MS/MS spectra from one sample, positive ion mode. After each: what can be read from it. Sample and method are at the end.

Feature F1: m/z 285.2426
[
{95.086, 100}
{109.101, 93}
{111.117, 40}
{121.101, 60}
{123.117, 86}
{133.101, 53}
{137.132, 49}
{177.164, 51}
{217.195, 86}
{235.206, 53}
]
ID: Composition C17H33O3+; not identified further. Confidence 1.00. It comes off at 10.4 min.

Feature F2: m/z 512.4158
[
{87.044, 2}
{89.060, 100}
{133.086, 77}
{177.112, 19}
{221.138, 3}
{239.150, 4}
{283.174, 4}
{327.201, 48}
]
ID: C26H58NO8+; most likely C26H54O8 as [M+NH4]+. No structure assigned. Class: Organooxygen compounds. Confidence 0.96. It comes off at 10.4 min.
Ranked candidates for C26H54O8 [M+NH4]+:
  Dodecylheptaglycol, CCCCCCCCCCCCOCCOCCOCCOCCOCCOCCOCCO, p=30%
  CCCCCCCCCCC(C)OCCOCCOCCOCCOCCOCCOCCO (in silico), p=5%
  other, p=65%

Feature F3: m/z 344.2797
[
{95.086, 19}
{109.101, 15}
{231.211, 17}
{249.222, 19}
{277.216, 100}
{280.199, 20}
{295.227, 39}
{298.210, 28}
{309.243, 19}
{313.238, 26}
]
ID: Main product ions: 313.238 C18H33O4+, 295.227 C18H31O3+, 277.216 C18H29O2+. C19H38NO4+; most likely C19H34O4 as [M+NH4]+. No structure assigned. Confidence 0.94. It comes off at 10.4 min.

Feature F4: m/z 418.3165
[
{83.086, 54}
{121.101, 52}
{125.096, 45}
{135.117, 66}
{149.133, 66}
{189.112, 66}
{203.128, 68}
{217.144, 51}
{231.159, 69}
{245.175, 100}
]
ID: C22H44NO6+; most likely C22H40O6 as [M+NH4]+. No structure assigned. Class: Fatty Acyls. Confidence 0.90. It comes off at 10.4 min.

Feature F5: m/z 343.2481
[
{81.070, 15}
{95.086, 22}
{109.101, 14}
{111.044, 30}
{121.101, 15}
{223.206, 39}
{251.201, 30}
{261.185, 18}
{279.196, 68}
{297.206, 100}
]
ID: C19H35O5+; most likely C19H34O5 as [M+H]+. No structure assigned. Class: Fatty Acyls. Confidence 0.96. It comes off at 10.4 min.

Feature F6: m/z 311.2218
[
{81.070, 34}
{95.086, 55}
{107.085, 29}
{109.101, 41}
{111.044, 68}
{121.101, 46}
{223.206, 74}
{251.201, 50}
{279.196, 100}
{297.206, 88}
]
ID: Assigned ions: 297.206 C17H29O4+, 279.196 C17H27O3+. Composition C18H31O4+; not identified further. Confidence 1.00. It comes off at 10.4 min.

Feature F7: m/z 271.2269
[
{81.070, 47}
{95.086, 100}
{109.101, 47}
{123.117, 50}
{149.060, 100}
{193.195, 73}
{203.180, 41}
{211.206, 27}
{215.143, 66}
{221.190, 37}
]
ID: Main product ions: 193.195 C14H25+, 95.086 C7H11+. C16H31O3+; most likely C16H30O3 as [M+H]+. No structure assigned. Confidence 0.91. It comes off at 10.4 min.

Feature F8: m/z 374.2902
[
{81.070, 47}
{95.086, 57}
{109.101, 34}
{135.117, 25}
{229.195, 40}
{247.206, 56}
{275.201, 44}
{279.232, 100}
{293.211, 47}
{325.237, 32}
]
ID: Composition C20H40NO5+; not identified further. Confidence 1.00. It comes off at 10.5 min.

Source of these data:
Source given for the study: environmental samples
Preparation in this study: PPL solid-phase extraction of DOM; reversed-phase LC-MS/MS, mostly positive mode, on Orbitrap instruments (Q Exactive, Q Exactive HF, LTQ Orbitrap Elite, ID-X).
Sample: method: laboratory 1; extract: PPL solid-phase extraction; material: algae extract 5% in marine DOM
Dataset: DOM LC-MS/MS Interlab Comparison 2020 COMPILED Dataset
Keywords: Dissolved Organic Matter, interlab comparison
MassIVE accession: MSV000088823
